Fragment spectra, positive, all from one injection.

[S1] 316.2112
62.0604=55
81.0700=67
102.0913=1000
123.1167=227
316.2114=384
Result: C16H30NO5+; most likely C16H29NO5 as [M+H]+. No structure assigned. Likely class: Fatty Acyls. tR 2.1 min.
Ranked candidates for C16H29NO5 [M+H]+: 0.11 COC(=O)CCC(=O)OCCN1C(C)(C)CC(O)CC1(C)C; 0.03 CC1(C)CC(OC(=O)CCCC(=O)O)CC(C)(C)N1CCO (in silico); 0.03 COC(=O)CCC(=O)OC1CC(C)(C)N(CCO)C(C)(C)C1 (in silico); 0.83 none of these

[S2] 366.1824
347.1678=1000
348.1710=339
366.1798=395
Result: Not annotated. tR 2.0 min.

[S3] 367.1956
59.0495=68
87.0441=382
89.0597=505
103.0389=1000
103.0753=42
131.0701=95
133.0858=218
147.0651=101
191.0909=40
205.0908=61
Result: C16H31O9+; most likely C16H30O9 as [M+H]+. No structure assigned. tR 2.4 min.
Ranked candidates for C16H30O9 [M+H]+: 0.17 O=C1COCCOCCOCCOCCOCCOCCOCCO1 (in silico); 0.83 none of these

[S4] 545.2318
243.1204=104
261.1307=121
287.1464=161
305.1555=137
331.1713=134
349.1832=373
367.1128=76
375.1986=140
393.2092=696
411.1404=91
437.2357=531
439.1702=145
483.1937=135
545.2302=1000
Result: Unknown. tR 2.2 min.

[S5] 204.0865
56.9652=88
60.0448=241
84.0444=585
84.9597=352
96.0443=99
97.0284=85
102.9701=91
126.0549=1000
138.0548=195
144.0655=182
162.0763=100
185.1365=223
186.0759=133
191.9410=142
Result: Ion formula C8H14NO5+; adduct and structure open. tR 1.6 min.

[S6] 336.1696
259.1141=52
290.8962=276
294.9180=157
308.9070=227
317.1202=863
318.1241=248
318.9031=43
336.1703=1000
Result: Not annotated. tR 1.1 min.

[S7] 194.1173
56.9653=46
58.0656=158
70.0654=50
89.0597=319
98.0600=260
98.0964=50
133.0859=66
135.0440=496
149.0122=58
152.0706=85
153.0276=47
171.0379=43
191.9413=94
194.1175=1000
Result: Ion formula C11H16NO2+; adduct and structure open. tR 1.5 min.
Ranked candidates for C11H16NO2 [M]+: 0.06 C[N+](C)(C)CC(=O)c1ccc(O)cc1 (in silico); 0.04 (4-carboxyphenyl)methyl-trimethylazanium, C[N+](C)(C)Cc1ccc(C(=O)O)cc1; 0.90 none of these

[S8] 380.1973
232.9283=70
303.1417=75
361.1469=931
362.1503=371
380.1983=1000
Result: Unknown. tR 1.8 min.

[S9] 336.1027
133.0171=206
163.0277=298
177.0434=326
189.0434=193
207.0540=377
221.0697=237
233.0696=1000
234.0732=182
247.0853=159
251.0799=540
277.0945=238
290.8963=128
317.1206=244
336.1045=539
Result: Unassigned. tR 1.5 min.

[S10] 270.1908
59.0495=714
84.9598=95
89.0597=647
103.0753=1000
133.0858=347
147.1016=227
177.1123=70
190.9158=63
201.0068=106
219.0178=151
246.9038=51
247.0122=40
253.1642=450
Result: Best structure, with high confidence: 2,5,8,11,14-Pentaoxahexadecan-16-ol, COCCOCCOCCOCCOCCO (C11H24O6, [M+NH4]+). Likely class: Organooxygen compounds. tR 1.9 min.
Ranked candidates for C11H24O6 [M+NH4]+: 0.91 2,5,8,11,14-Pentaoxahexadecan-16-ol, COCCOCCOCCOCCOCCO; 0.09 none of these

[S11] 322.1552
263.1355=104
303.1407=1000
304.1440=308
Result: No confident match or formula. tR 1.4 min.

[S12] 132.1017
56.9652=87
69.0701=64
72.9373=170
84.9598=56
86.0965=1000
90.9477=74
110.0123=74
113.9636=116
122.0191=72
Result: C6H14NO2+; most likely C6H13NO2 as [M+H]+. No structure assigned. Likely class: Carboxylic acids and derivatives. tR 1.3 min.
Ranked candidates for C6H13NO2 [M+H]+: 0.25 Leucine, CC(C)CC(N)C(=O)O; 0.12 Isoleucine, CCC(C)C(N)C(=O)O; 0.05 Norleucine, CCCCC(N)C(=O)O; 0.58 none of these

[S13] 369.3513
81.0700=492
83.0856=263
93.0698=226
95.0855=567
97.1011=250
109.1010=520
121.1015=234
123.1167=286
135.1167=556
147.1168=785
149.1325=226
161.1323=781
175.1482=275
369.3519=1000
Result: Ion formula C27H45+; adduct and structure open. Likely class: Steroids and steroid derivatives. tR 1.2 min.

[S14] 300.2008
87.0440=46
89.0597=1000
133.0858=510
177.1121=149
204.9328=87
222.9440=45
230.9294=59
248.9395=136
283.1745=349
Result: Best structure, with high confidence: Hexaethylene glycol, OCCOCCOCCOCCOCCOCCO (C12H26O7, [M+NH4]+). Likely class: Organooxygen compounds. tR 1.9 min.
Ranked candidates for C12H26O7 [M+NH4]+: 0.91 Hexaethylene glycol, OCCOCCOCCOCCOCCOCCO; 0.09 none of these

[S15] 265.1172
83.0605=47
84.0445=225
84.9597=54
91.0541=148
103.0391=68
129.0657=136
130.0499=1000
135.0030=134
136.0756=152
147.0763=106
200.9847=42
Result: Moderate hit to Phenylacetylglutamine, NC(=O)CCC(NC(=O)Cc1ccccc1)C(=O)O; C13H16N2O4 as [M+H]+. The formula is firmer than the structure. Class: Organic acids and derivatives / Carboxylic acids and derivatives. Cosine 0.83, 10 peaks. tR 1.5 min.

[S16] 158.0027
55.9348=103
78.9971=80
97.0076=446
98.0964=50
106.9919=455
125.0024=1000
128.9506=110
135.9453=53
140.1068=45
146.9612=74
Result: Unassigned. tR 1.1 min.

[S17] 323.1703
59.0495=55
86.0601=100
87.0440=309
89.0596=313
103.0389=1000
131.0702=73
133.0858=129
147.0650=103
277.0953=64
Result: Ion formula C14H27O8+; adduct and structure open. tR 2.0 min.
Ranked candidates for C14H26O8 [M+H]+: 0.43 1,4,7,10,13,16,19-heptaoxacyclohenicosan-2-one, O=C1COCCOCCOCCOCCOCCOCCO1; 0.57 none of these

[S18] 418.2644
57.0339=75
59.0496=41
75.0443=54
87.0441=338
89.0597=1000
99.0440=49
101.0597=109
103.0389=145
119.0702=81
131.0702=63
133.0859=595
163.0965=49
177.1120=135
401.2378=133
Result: C17H40NO10+; most likely C17H36O10 as [M+NH4]+. No structure assigned. tR 2.3 min.

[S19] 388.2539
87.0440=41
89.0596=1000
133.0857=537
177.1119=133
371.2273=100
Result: Best structure, with high confidence: Octaethylene glycol, OCCOCCOCCOCCOCCOCCOCCOCCO (C16H34O9, [M+NH4]+). Likely class: Organooxygen compounds. tR 2.4 min.
Ranked candidates for C16H34O9 [M+NH4]+: 0.91 Octaethylene glycol, OCCOCCOCCOCCOCCOCCOCCOCCO; 0.09 none of these

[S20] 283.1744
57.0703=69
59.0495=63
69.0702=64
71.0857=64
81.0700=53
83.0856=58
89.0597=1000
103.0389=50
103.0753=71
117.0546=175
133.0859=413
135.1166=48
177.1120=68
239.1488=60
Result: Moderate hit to Hexaethylene glycol, OCCOCCOCCOCCOCCOCCO; C12H26O7 as [M+H]+. The formula is firmer than the structure. Belongs to Organic oxygen compounds / Organooxygen compounds. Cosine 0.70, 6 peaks. tR 2.0 min.

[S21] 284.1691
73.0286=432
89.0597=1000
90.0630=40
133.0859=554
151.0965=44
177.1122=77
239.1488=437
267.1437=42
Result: C11H26NO7+; most likely C11H22O7 as [M+NH4]+. No structure assigned. Likely class: Carboxylic acids and derivatives. tR 1.6 min.
Ranked candidates for C11H22O7 [M+NH4]+: 0.21 O=COCCOCCOCCOCCOCCO (in silico); 0.79 none of these

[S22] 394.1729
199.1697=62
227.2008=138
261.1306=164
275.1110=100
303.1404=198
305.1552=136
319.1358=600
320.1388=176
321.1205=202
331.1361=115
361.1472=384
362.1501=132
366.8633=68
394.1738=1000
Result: Unknown. tR 2.3 min.

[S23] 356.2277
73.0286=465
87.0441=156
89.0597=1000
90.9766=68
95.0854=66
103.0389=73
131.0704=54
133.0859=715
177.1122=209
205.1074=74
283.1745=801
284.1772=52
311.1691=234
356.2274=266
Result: Ion formula C15H34NO8+; adduct and structure open. This ion alone may not settle the call. tR 2.3 min.

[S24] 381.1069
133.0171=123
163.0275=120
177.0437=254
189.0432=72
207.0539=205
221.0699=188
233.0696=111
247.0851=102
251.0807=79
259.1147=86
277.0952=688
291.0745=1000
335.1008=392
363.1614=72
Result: No confident match or formula. tR 1.2 min.

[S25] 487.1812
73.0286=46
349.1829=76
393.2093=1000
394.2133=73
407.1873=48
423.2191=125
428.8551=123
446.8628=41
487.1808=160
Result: No annotation. tR 1.9 min.

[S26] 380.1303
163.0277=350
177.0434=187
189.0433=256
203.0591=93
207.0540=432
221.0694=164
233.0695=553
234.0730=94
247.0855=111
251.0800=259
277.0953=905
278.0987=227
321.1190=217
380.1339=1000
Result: Unknown. tR 2.2 min.

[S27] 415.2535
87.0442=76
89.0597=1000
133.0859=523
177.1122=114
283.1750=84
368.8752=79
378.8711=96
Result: C18H38O10, [M+H]+: Nonaethylene glycol or an isomer (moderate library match). OCCOCCOCCOCCOCCOCCOCCOCCOCCO. Belongs to Organic oxygen compounds > Organooxygen compounds. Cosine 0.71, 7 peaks. tR 1.4 min.

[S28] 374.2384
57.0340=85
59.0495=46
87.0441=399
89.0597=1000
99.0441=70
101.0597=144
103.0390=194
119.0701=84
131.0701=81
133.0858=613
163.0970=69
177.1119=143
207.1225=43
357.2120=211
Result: C15H36NO9+; most likely C15H32O9 as [M+NH4]+. No structure assigned. Likely class: Glycerolipids. tR 1.9 min.

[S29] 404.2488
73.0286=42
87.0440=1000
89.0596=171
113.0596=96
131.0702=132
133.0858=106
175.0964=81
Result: Ion formula C16H38NO10+; adduct and structure open. This ion alone may not settle the call. tR 2.2 min.

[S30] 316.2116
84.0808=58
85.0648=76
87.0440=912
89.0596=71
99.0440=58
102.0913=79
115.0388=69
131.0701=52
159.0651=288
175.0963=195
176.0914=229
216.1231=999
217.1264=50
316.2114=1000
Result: C16H30NO5+; most likely C16H29NO5 as [M+H]+. No structure assigned. tR 1.6 min.
Ranked candidates for C16H29NO5 [M+H]+: 0.49 COC(=O)CCC(=O)OCCN1C(C)(C)CC(O)CC1(C)C; 0.06 C=C(CC(=O)OC)OOCCN1C(C)(C)CC(O)CC1(C)C; 0.03 COC(=O)CCC(=O)OCCN1C(C)(C)CCC(O)C1(C)C; 0.42 none of these

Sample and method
Sample origin: Homo sapiens
Instrument: Q Exactive
Study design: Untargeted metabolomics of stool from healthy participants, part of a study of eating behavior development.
Clinical group: healthy
Extract: ethanol-water (9:1)
Method: C18 RP-UHPLC, Q Exactive, positive mode
Material: stool
Dataset: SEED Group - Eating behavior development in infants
